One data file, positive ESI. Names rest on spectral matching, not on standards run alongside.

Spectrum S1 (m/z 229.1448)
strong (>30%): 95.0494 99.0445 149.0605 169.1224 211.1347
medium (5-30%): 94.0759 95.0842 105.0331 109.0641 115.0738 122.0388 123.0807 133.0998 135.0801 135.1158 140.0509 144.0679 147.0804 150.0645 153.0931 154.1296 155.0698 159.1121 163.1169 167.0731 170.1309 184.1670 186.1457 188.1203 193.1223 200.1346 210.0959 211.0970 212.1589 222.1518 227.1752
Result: Composition C12H21O4+; not identified further. RT 168 s.
Peak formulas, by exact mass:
  m/z 211.1347 C12H19O3+ loss of H2O
  m/z 193.1223 C12H17O2+ loss of 2 H2O
  m/z 169.1224 C10H17O2+ loss of C2H4O2
  m/z 149.0605 C9H9O2+ loss of C3H12O2
  m/z 147.0804 C10H11O+ loss of C2H10O3
  m/z 123.0807 C8H11O+
  m/z 99.0445 C5H7O2+
  m/z 95.0494 C6H7O+

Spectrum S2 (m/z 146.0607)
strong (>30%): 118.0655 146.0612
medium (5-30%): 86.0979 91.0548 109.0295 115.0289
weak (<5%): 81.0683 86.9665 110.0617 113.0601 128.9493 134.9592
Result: Composition C9H8NO+; not identified further. RT 154 s.
Peak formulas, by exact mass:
  m/z 146.0612 C9H8NO+ precursor
  m/z 118.0655 C8H8N+ loss of CO
  m/z 91.0548 C7H7+ loss of C2HNO

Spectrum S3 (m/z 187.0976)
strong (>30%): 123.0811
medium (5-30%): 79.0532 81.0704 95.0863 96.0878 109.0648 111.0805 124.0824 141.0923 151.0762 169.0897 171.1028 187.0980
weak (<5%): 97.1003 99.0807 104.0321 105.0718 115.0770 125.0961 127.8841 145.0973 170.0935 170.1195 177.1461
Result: Ion C9H15O4+, likely [M+H]+ of C9H14O4; structure open. RT 170 s.
Peak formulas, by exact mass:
  m/z 187.0980 C9H15O4+ precursor
  m/z 151.0762 C9H11O2+ loss of 2 H2O
  m/z 141.0923 C8H13O2+ loss of CH2O2
  m/z 125.0961 C8H13O+ loss of CH2O3
  m/z 123.0811 C8H11O+ loss of CH2O2 + H2O
  m/z 111.0805 C7H11O+ loss of C2H4O3
  m/z 109.0648 C7H9O+ loss of C2H6O3
  m/z 95.0863 C7H11+ loss of C2H4O4
  m/z 81.0704 C6H9+

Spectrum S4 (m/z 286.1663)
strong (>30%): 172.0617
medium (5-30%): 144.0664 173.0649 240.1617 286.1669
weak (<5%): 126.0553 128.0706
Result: Ion C14H24NO5+, likely [M+H]+ of C14H23NO5; structure open. Class: Carboxylic acids and derivatives. RT 169 s.
Peak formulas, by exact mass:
  m/z 286.1669 C14H24NO5+ precursor
  m/z 240.1617 C13H22NO3+ loss of CH2O2
  m/z 172.0617 C7H10NO4+
  m/z 144.0664 C6H10NO3+
  m/z 128.0706 C6H10NO2+

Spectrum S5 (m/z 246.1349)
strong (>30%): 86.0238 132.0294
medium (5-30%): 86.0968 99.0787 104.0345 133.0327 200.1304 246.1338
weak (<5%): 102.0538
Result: Ion C11H20NO5+, likely [M+H]+ of C11H19NO5; structure open. RT 164 s.
Peak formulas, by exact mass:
  m/z 246.1338 C11H20NO5+ precursor
  m/z 132.0294 C4H6NO4+
  m/z 104.0345 C3H6NO3+
  m/z 86.0968 C5H12N+
  m/z 86.0238 C3H4NO2+
Chance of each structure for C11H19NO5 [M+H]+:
  20% CCCCCC(=O)CC(NCC(=O)O)C(=O)O (in silico)
  80% other

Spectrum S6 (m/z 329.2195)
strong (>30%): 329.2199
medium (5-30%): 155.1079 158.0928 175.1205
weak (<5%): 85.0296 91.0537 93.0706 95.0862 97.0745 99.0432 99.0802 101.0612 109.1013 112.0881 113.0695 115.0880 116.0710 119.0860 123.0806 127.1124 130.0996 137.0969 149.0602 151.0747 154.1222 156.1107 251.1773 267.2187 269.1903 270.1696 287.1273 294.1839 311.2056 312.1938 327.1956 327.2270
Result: Ion C15H29N4O4+, likely [M+H]+ of C15H28N4O4; structure open. Class: Carboxylic acids and derivatives. RT 174 s.
Peak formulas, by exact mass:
  m/z 329.2199 C15H29N4O4+ precursor
  m/z 312.1938 C15H26N3O4+ loss of NH3
  m/z 294.1839 C15H24N3O3+ loss of H2O + NH3
  m/z 270.1696 C12H22N4O3+•
  m/z 267.2187 C14H27N4O+ loss of CH2O3
  m/z 251.1773 C14H23N2O2+ loss of CH6N2O2
  m/z 175.1205 C6H15N4O2+
  m/z 158.0928 C6H12N3O2+
  m/z 155.1079 C9H15O2+
  m/z 149.0602 C9H9O2+
  m/z 137.0969 C9H13O+
  m/z 127.1124 C8H15O+
  m/z 123.0806 C8H11O+
  m/z 119.0860 C9H11+
  m/z 116.0710 C5H10NO2+
  m/z 115.0880 C5H11N2O+
  m/z 112.0881 C5H10N3+
  m/z 109.1013 C8H13+
  m/z 101.0612 C5H9O2+
  m/z 99.0802 C6H11O+
  m/z 95.0862 C7H11+
  m/z 93.0706 C7H9+
  m/z 85.0296 C4H5O2+

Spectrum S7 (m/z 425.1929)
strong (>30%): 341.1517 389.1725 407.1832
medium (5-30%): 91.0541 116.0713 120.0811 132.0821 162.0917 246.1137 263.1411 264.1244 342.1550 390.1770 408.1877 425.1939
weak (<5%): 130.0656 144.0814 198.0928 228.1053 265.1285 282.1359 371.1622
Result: Ion C20H29N2O8+, likely [M+H]+ of C20H28N2O8; structure open. Class: Carboxylic acids and derivatives. RT 165 s.
Peak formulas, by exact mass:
  m/z 425.1939 C20H29N2O8+ precursor
  m/z 407.1832 C20H27N2O7+ loss of H2O
  m/z 389.1725 C20H25N2O6+ loss of 2 H2O
  m/z 371.1622 C20H23N2O5+ loss of 3 H2O
  m/z 341.1517 C19H21N2O4+ loss of CH8O4
  m/z 264.1244 C14H18NO4+
  m/z 263.1411 C14H19N2O3+
  m/z 246.1137 C14H16NO3+
  m/z 198.0928 C13H12NO+
  m/z 162.0917 C10H12NO+
  m/z 144.0814 C10H10N+
  m/z 132.0821 C9H10N+
  m/z 120.0811 C8H10N+
  m/z 116.0713 C5H10NO2+
  m/z 91.0541 C7H7+
Chance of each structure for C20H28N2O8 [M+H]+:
  11% O=C(CNC(Cc1ccccc1)C(=O)N1CCCC1C(=O)O)C(O)C(O)C(O)CO (in silico)
  4% O=C(O)C1CCCN1C(=O)C(Cc1ccccc1)NCC1(O)OC(CO)C(O)C1O (in silico)
  85% other

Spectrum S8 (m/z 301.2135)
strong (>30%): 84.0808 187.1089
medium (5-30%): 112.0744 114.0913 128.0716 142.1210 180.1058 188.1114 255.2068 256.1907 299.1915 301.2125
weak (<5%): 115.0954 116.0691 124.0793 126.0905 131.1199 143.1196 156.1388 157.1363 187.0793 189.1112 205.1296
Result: Composition C15H29N2O4+; not identified further. Class: Carboxylic acids and derivatives. RT 170 s.
Peak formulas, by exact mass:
  m/z 301.2125 C15H29N2O4+ precursor
  m/z 255.2068 C14H27N2O2+ loss of CH2O2
  m/z 187.1089 C8H15N2O3+
  m/z 143.1196 C7H15N2O+
  m/z 128.0716 C6H10NO2+
  m/z 114.0913 C6H12NO+
  m/z 84.0808 C5H10N+

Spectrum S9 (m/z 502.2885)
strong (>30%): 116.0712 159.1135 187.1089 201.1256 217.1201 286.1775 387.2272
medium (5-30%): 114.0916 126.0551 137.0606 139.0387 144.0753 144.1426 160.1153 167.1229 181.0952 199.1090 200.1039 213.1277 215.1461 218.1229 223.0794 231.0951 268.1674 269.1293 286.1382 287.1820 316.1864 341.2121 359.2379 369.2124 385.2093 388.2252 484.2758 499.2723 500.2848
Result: Ion C22H40N5O8+, likely [M+H]+ of C22H39N5O8; structure open. Class: Carboxylic acids and derivatives. RT 162 s.
Peak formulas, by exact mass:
  m/z 388.2252 C21H30N3O4+
  m/z 385.2093 C17H29N4O6+
  m/z 286.1775 C13H24N3O4+
  m/z 286.1382 C7H20N5O7+
  m/z 269.1293 C16H17N2O2+
  m/z 268.1674 C13H22N3O3+
  m/z 231.0951 C4H15N4O7+
  m/z 217.1201 C9H17N2O4+
  m/z 213.1277 C15H17O+
  m/z 201.1256 C9H17N2O3+
  m/z 200.1039 C8H14N3O3+
  m/z 199.1090 C9H15N2O3+
  m/z 187.1089 C8H15N2O3+
  m/z 159.1135 C7H15N2O2+
  m/z 137.0606 C8H9O2+
  m/z 126.0551 C6H8NO2+
  m/z 116.0712 C5H10NO2+
  m/z 114.0916 C6H12NO+
Chance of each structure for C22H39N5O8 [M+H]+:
  34% CC(C)C(NC(=O)C(N)CO)C(=O)NC(C(=O)NC(C(=O)N1CCCC1C(=O)O)C(C)O)C(C)C
  66% other

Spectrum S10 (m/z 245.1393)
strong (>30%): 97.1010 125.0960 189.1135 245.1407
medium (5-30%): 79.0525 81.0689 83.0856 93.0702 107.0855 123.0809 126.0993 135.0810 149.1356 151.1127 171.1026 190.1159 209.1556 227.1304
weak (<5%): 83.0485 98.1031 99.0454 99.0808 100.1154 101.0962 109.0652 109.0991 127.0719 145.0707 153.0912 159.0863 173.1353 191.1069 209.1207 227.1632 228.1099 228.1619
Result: Composition C12H21O5+; not identified further. RT 175 s.
Peak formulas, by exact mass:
  m/z 245.1407 C12H21O5+ precursor
  m/z 191.1069 C12H15O2+ loss of 3 H2O
  m/z 189.1135 C9H17O4+ loss of C3H4O
  m/z 171.1026 C9H15O3+ loss of C3H6O2
  m/z 153.0912 C9H13O2+ loss of C3H8O3
  m/z 151.1127 C10H15O+ loss of C2H6O4
  m/z 135.0810 C9H11O+
  m/z 125.0960 C8H13O+
  m/z 123.0809 C8H11O+
  m/z 109.0652 C7H9O+
  m/z 107.0855 C8H11+
  m/z 101.0962 C6H13O+
  m/z 99.0808 C6H11O+
  m/z 99.0454 C5H7O2+
  m/z 97.1010 C7H13+
  m/z 93.0702 C7H9+
  m/z 83.0856 C6H11+

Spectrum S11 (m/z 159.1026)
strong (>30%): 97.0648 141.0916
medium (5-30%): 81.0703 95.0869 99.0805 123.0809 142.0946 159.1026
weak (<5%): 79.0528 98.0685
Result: Ion C8H15O3+, likely [M+H]+ of C8H14O3; structure open. RT 160 s.
Peak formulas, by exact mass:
  m/z 159.1026 C8H15O3+ precursor
  m/z 141.0916 C8H13O2+ loss of H2O
  m/z 123.0809 C8H11O+ loss of 2 H2O
  m/z 99.0805 C6H11O+ loss of C2H4O2
  m/z 97.0648 C6H9O+ loss of C2H6O2
  m/z 95.0869 C7H11+ loss of CH2O2 + H2O
  m/z 81.0703 C6H9+ loss of C2H6O3
Chance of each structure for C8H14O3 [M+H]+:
  10% 7-keto-n-caprylic acid, CC(=O)CCCCCC(=O)O
  90% other

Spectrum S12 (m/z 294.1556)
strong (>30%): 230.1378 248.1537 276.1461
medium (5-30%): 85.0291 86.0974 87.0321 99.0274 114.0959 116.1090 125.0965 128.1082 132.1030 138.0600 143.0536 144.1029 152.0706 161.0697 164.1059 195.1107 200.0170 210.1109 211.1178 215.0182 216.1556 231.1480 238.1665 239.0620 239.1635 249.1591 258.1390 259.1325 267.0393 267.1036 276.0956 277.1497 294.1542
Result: Composition C12H24NO7+; not identified further. RT 78 s.
Peak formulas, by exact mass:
  m/z 294.1542 C12H24NO7+ precursor
  m/z 276.1461 C12H22NO6+ loss of H2O
  m/z 238.1665 C10H24NO5+ loss of C2O2
  m/z 211.1178 C8H19O6+ loss of C4H5NO
  m/z 152.0706 C8H10NO2+
  m/z 144.1029 C7H14NO2+
  m/z 132.1030 C6H14NO2+
  m/z 128.1082 C7H14NO+
  m/z 125.0965 C8H13O+
  m/z 86.0974 C5H12N+
  m/z 85.0291 C4H5O2+

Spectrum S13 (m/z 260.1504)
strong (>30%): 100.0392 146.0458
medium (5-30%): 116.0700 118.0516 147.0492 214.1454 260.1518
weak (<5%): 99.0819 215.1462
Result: Ion C12H22NO5+, likely [M+H]+ of C12H21NO5; structure open. Class: Carboxylic acids and derivatives. RT 167 s.
Peak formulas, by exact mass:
  m/z 260.1518 C12H22NO5+ precursor
  m/z 214.1454 C11H20NO3+ loss of CH2O2
  m/z 146.0458 C5H8NO4+
  m/z 100.0392 C4H6NO2+
Chance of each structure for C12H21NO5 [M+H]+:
  20% CCCCCC(=O)CC(NC(C)C(=O)O)C(=O)O (in silico)
  80% other

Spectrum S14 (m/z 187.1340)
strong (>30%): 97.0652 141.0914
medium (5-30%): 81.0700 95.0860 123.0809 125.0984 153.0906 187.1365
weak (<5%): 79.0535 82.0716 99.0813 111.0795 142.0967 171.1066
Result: Ion C10H19O3+, likely [M+H]+ of C10H18O3; structure open. RT 174 s.
Peak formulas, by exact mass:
  m/z 141.0914 C8H13O2+ loss of C2H6O
  m/z 123.0809 C8H11O+ loss of C2H8O2
  m/z 97.0652 C6H9O+ loss of C4H10O2
  m/z 95.0860 C7H11+ loss of C3H8O3
  m/z 81.0700 C6H9+
Chance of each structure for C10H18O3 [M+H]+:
  9% ethyl 3-(oxan-3-yl)propanoate, CCOC(=O)CCC1CCCOC1
  4% ethyl 2-(2-methyloxan-4-yl)acetate, CCOC(=O)CC1CCOC(C)C1
  87% other

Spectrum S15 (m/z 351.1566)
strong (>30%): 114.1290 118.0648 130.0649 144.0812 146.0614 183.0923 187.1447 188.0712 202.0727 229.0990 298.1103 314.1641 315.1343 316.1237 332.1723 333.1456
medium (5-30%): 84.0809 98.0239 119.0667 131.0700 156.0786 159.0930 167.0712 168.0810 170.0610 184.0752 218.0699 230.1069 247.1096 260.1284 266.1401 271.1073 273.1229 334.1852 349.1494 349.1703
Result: Ion C17H23N2O6+, likely [M+H]+ of C17H22N2O6; structure open. RT 161 s.
Peak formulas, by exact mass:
  m/z 333.1456 C17H21N2O5+ loss of H2O
  m/z 315.1343 C17H19N2O4+ loss of 2 H2O
  m/z 298.1103 C17H16NO4+ loss of 2 H2O + NH3
  m/z 273.1229 C12H19NO6+•
  m/z 271.1073 C12H17NO6+•
  m/z 266.1401 C14H20NO4+ loss of C3H3NO2
  m/z 260.1284 C15H18NO3+ loss of C2H5NO3
  m/z 247.1096 C13H15N2O3+
  m/z 230.1069 C13H14N2O2+•
  m/z 229.0990 C13H13N2O2+
  m/z 218.0699 C11H10N2O3+•
  m/z 202.0727 C8H12NO5+
  m/z 188.0712 C11H10NO2+
  m/z 187.1447 C9H19N2O2+
  m/z 183.0923 C12H11N2+
  m/z 170.0610 C11H8NO+
  m/z 168.0810 C12H10N+
  m/z 167.0712 C9H11O3+
  m/z 159.0930 C10H11N2+
  m/z 146.0614 C9H8NO+
  m/z 144.0812 C10H10N+
  m/z 130.0649 C9H8N+
  m/z 118.0648 C8H8N+
  m/z 114.1290 C7H16N+
  m/z 98.0239 C4H4NO2+
  m/z 84.0809 C5H10N+

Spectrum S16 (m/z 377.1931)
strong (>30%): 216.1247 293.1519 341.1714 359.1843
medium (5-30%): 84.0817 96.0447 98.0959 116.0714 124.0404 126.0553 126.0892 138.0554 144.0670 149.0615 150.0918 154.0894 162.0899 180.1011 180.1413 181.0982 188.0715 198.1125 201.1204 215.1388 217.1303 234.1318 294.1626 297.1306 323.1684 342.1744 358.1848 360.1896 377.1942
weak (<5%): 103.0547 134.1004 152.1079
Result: Ion C16H29N2O8+, likely [M+H]+ of C16H28N2O8; structure open. Class: Carboxylic acids and derivatives. RT 150 s.
Peak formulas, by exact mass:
  m/z 377.1942 C16H29N2O8+ precursor
  m/z 359.1843 C16H27N2O7+ loss of H2O
  m/z 341.1714 C16H25N2O6+ loss of 2 H2O
  m/z 297.1306 C10H21N2O8+ loss of C6H8
  m/z 293.1519 C15H21N2O4+ loss of CH8O4
  m/z 216.1247 C10H18NO4+
  m/z 198.1125 C10H16NO3+
  m/z 188.0715 C11H10NO2+
  m/z 181.0982 C9H13N2O2+
  m/z 152.1079 C9H14NO+
  m/z 150.0918 C9H12NO+
  m/z 149.0615 C9H9O2+
  m/z 144.0670 C6H10NO3+
  m/z 138.0554 C7H8NO2+
  m/z 126.0553 C6H8NO2+
  m/z 124.0404 C6H6NO2+
  m/z 116.0714 C5H10NO2+
  m/z 103.0547 C8H7+
  m/z 96.0447 C5H6NO+
  m/z 84.0817 C5H10N+
Chance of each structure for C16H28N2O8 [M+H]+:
  11% CC(C)C(NCC(=O)C(O)C(O)C(O)CO)C(=O)N1CCCC1C(=O)O (in silico)
  89% other

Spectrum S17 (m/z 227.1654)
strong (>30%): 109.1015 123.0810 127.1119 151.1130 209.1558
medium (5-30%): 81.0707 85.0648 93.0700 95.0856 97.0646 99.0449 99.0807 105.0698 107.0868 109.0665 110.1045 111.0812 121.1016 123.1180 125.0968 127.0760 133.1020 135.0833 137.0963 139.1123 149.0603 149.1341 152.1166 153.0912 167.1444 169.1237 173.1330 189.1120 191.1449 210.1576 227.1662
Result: Composition C13H23O3+; not identified further. RT 177 s.
Peak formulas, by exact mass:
  m/z 227.1662 C13H23O3+ precursor
  m/z 209.1558 C13H21O2+ loss of H2O
  m/z 191.1449 C13H19O+ loss of 2 H2O
  m/z 173.1330 C13H17+ loss of 3 H2O
  m/z 169.1237 C10H17O2+ loss of C3H6O
  m/z 167.1444 C11H19O+ loss of C2H4O2
  m/z 153.0912 C9H13O2+ loss of C4H10O
  m/z 151.1130 C10H15O+ loss of C3H8O2
  m/z 149.1341 C11H17+ loss of C2H6O3
  m/z 139.1123 C9H15O+ loss of C4H8O2
  m/z 137.0963 C9H13O+ loss of C4H10O2
  m/z 133.1020 C10H13+ loss of C3H10O3
  m/z 127.1119 C8H15O+
  m/z 127.0760 C7H11O2+
  m/z 125.0968 C8H13O+
  m/z 123.1180 C9H15+
  m/z 123.0810 C8H11O+
  m/z 121.1016 C9H13+
  m/z 111.0812 C7H11O+
  m/z 109.1015 C8H13+
  m/z 107.0868 C8H11+
  m/z 105.0698 C8H9+
  m/z 99.0807 C6H11O+
  m/z 99.0449 C5H7O2+
  m/z 97.0646 C6H9O+
  m/z 95.0856 C7H11+
  m/z 93.0700 C7H9+
  m/z 85.0648 C5H9O+
  m/z 81.0707 C6H9+

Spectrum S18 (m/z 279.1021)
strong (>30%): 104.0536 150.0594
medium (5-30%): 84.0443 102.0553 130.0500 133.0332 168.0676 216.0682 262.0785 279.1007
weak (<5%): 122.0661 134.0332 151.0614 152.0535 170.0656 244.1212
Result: Tentative: gamma-Glutamylmethionine (C10H18N2O5S, [M+H]+), C(CSC)C(N=C(O)CCC(N)C(=O)O)C(=O)O, or a close isomer. RT 56 s.
Peak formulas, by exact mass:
  m/z 279.1007 C10H19N2O5S+ precursor
  m/z 150.0594 C5H12NO2S+
  m/z 133.0332 C5H9O2S+
  m/z 130.0500 C5H8NO3+
  m/z 104.0536 C4H10NS+
  m/z 102.0553 C4H8NO2+
  m/z 84.0443 C4H6NO+

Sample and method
Organism: Homo sapiens
Instrument: maXis
Cesarean delivery: No
Extract: 90% ethanol
Material: stool
Treatment: antibiotic use: Never
Clinical group: rotavirus vaccine non-responder
Project: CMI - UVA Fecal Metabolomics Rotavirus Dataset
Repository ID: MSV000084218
